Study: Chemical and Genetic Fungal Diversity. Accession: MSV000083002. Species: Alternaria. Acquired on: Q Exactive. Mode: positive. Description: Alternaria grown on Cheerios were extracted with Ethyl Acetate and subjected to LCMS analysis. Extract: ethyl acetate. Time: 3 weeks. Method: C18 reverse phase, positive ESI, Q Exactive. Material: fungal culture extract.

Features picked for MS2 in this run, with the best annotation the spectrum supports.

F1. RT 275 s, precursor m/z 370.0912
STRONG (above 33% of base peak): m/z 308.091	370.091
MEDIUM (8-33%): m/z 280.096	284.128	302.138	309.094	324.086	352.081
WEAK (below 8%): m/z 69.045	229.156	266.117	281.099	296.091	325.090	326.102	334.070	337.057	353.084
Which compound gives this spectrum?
The ion is C19H16NO7+.
Annotated peaks: 280.096 C17H14NO3+ (C2H2O4 lost); 308.091 C18H14NO4+ (CH2O3 lost); 324.086 C18H14NO5+ (CH2O2 lost); 352.081 C19H14NO6+ (H2O lost); 370.091 C19H16NO7+ precursor

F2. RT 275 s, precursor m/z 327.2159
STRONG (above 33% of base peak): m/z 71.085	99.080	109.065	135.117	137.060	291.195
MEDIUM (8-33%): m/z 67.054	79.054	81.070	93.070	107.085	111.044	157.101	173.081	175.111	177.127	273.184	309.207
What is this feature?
The ion is C18H31O5+.
Annotated peaks: 67.054 C5H7+; 71.085 C5H11+; 79.054 C6H7+; 81.070 C6H9+; 93.070 C7H9+; 99.080 C6H11O+; 107.085 C8H11+; 109.065 C7H9O+; 111.044 C6H7O2+; 135.117 C10H15+ (C8H16O5 lost); 137.060 C8H9O2+ (C10H22O3 lost); 157.101 C12H13+ (C6H18O5 lost); 173.081 C8H13O4+ (C10H18O lost); 175.111 C12H15O+ (C6H16O4 lost); 177.127 C12H17O+ (C6H14O4 lost); 273.184 C18H25O2+ (3 H2O lost); 291.195 C18H27O3+ (2 H2O lost)

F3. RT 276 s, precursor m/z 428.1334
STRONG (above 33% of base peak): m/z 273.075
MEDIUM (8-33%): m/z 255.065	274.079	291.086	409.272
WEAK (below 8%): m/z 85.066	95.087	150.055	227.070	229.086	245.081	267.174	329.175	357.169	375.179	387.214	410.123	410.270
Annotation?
The ion is C22H22NO8+.
Annotated peaks: 229.086 C14H13O3+ (C8H9NO5 lost); 255.065 C15H11O4+ (C7H11NO4 lost); 273.075 C15H13O5+ (C7H9NO3 lost); 291.086 C15H15O6+ (C7H7NO2 lost)

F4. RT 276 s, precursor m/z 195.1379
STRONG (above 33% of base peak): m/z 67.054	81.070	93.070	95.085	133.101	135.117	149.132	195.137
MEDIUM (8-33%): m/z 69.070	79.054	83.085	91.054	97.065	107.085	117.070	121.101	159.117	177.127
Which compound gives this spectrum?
The ion is C12H19O2+.
Annotated peaks: 67.054 C5H7+ (C7H12O2 lost); 69.070 C5H9+ (C7H10O2 lost); 79.054 C6H7+ (C6H12O2 lost); 81.070 C6H9+ (C6H10O2 lost); 83.085 C6H11+ (C6H8O2 lost); 91.054 C7H7+ (C5H12O2 lost); 93.070 C7H9+ (C5H10O2 lost); 95.085 C7H11+ (C5H8O2 lost); 97.065 C6H9O+ (C6H10O lost); 107.085 C8H11+ (C4H8O2 lost); 117.070 C9H9+ (C3H10O2 lost); 133.101 C10H13+ (C2H6O2 lost); 135.117 C10H15+ (C2H4O2 lost); 149.132 C11H17+ (CH2O2 lost); 159.117 C12H15+ (2 H2O lost); 177.127 C12H17O+ (H2O lost); 195.137 C12H19O2+ precursor

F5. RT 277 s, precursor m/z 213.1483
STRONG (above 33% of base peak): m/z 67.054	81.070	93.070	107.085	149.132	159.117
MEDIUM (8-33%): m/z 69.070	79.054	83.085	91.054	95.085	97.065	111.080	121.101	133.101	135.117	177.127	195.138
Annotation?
The ion is C12H21O3+.
Annotated peaks: 67.054 C5H7+ (C7H14O3 lost); 69.070 C5H9+ (C7H12O3 lost); 79.054 C6H7+ (C6H14O3 lost); 81.070 C6H9+ (C6H12O3 lost); 83.085 C6H11+ (C6H10O3 lost); 91.054 C7H7+ (C5H14O3 lost); 93.070 C7H9+ (C5H12O3 lost); 95.085 C7H11+ (C5H10O3 lost); 97.065 C6H9O+ (C6H12O2 lost); 107.085 C8H11+ (C4H10O3 lost); 111.080 C7H11O+ (C5H10O2 lost); 133.101 C10H13+ (C2H8O3 lost); 135.117 C10H15+ (C2H6O3 lost); 149.132 C11H17+ (CH2O2 + H2O lost); 159.117 C12H15+ (3 H2O lost); 177.127 C12H17O+ (2 H2O lost); 195.138 C12H19O2+ (H2O lost)

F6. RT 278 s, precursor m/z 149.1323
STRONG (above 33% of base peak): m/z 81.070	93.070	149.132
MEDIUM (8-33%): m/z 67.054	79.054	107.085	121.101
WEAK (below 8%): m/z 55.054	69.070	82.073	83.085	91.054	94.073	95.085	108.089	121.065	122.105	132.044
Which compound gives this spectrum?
The ion is C11H17+.
Annotated peaks: 55.054 C4H7+ (C7H10 lost); 67.054 C5H7+ (C6H10 lost); 69.070 C5H9+ (C6H8 lost); 79.054 C6H7+ (C5H10 lost); 81.070 C6H9+ (C5H8 lost); 83.085 C6H11+ (C5H6 lost); 91.054 C7H7+ (C4H10 lost); 93.070 C7H9+ (C4H8 lost); 95.085 C7H11+ (C4H6 lost); 107.085 C8H11+ (C3H6 lost); 149.132 C11H17+ precursor

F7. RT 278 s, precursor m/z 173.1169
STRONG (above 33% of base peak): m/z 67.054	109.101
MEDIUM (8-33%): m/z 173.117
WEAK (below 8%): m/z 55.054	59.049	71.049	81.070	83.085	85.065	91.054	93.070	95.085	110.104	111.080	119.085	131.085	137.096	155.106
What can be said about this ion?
The ion is C9H17O3+.
Annotated peaks: 59.049 C3H7O+ (C6H10O2 lost); 67.054 C5H7+ (C4H10O3 lost); 81.070 C6H9+ (C3H8O3 lost); 83.085 C6H11+ (C3H6O3 lost); 95.085 C7H11+ (C2H6O3 lost); 109.101 C8H13+ (CH2O2 + H2O lost); 119.085 C9H11+ (3 H2O lost); 155.106 C9H15O2+ (H2O lost); 173.117 C9H17O3+ precursor

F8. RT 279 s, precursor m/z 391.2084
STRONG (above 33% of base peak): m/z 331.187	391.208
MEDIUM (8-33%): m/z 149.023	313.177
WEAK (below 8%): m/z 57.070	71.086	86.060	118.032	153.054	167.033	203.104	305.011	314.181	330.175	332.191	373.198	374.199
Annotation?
C20H32NaO6+; most likely C20H32O6 as [M+Na]+. No structure assigned.
Annotated peaks: 71.086 C5H11+; 149.023 C8H5O3+; 167.033 C8H7O4+; 313.177 C18H26NaO3+ (C2H6O3 lost); 331.187 C18H28NaO4+ (C2H4O2 lost); 373.198 C20H30NaO5+ (H2O lost); 391.208 C20H32NaO6+ precursor

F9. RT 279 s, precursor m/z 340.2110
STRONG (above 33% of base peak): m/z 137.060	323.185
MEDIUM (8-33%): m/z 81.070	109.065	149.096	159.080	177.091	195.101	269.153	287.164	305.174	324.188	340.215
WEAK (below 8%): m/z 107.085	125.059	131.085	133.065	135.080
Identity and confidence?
C18H30NO5+; most likely C18H26O5 as [M+NH4]+. No structure assigned.
Annotated peaks: 81.070 C6H9+; 107.085 C8H11+; 109.065 C7H9O+; 125.059 C7H9O2+; 131.085 C10H11+; 133.065 C9H9O+; 135.080 C9H11O+; 137.060 C8H9O2+; 149.096 C10H13O+ (C8H17NO4 lost); 159.080 C11H11O+ (C7H19NO4 lost); 177.091 C11H13O2+ (C7H17NO3 lost); 195.101 C11H15O3+ (C7H15NO2 lost); 269.153 C18H21O2+ (H9NO3 lost); 287.164 C18H23O3+ (2 H2O + NH3 lost); 305.174 C18H25O4+ (H2O + NH3 lost); 323.185 C18H27O5+ (NH3 lost); 340.215 C18H30NO5+ precursor

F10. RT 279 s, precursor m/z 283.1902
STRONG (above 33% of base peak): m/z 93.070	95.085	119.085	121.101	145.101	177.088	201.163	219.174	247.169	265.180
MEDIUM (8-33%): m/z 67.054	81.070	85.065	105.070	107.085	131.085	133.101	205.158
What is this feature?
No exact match. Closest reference: Protolichesterinic acid, C=C1C(=O)OC(CCCCCCCCCCCCC)C1C(=O)O ([M+H]+ 325.2373), shifted by -42.0470 (-C3H6). Formula C16H26O4, [M+H]+. The scaffold is a hypothesis.
Annotated peaks: 67.054 C5H7+; 81.070 C6H9+; 93.070 C7H9+ (C9H18O4 lost); 95.085 C7H11+ (C9H16O4 lost); 105.070 C8H9+ (C8H18O4 lost); 107.085 C8H11+ (C8H16O4 lost); 119.085 C9H11+ (C7H16O4 lost); 131.085 C10H11+ (C6H16O4 lost); 133.101 C10H13+ (C6H14O4 lost); 145.101 C11H13+ (C5H14O4 lost); 201.163 C15H21+ (CH6O4 lost); 219.174 C15H23O+ (CH2O2 + H2O lost); 247.169 C16H23O2+ (2 H2O lost); 265.180 C16H25O3+ (H2O lost)

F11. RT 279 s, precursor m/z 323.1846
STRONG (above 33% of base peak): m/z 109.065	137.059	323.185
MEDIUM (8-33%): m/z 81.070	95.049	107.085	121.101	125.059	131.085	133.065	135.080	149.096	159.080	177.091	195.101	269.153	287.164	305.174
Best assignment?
The ion is C18H27O5+.
Annotated peaks: 81.070 C6H9+; 95.049 C6H7O+; 107.085 C8H11+; 109.065 C7H9O+; 125.059 C7H9O2+ (C11H18O3 lost); 131.085 C10H11+ (C8H16O5 lost); 133.065 C9H9O+ (C9H18O4 lost); 135.080 C9H11O+ (C9H16O4 lost); 137.059 C8H9O2+ (C10H18O3 lost); 149.096 C10H13O+ (C8H14O4 lost); 159.080 C11H11O+ (C7H16O4 lost); 177.091 C11H13O2+ (C7H14O3 lost); 195.101 C11H15O3+ (C7H12O2 lost); 269.153 C18H21O2+ (3 H2O lost); 287.164 C18H23O3+ (2 H2O lost); 305.174 C18H25O4+ (H2O lost); 323.185 C18H27O5+ precursor

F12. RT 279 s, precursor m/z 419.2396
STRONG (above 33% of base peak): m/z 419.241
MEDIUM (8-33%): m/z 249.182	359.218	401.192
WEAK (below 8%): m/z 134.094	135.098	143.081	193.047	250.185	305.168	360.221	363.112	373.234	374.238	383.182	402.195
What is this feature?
C22H36NaO6+; most likely C22H36O6 as [M+Na]+. No structure assigned.
Annotated peaks: 193.047 C8H10NaO4+; 249.182 C14H26NaO2+ (C8H10O4 lost); 359.218 C20H32NaO4+ (C2H4O2 lost); 373.234 C21H34NaO4+ (CH2O2 lost); 419.241 C22H36NaO6+ precursor
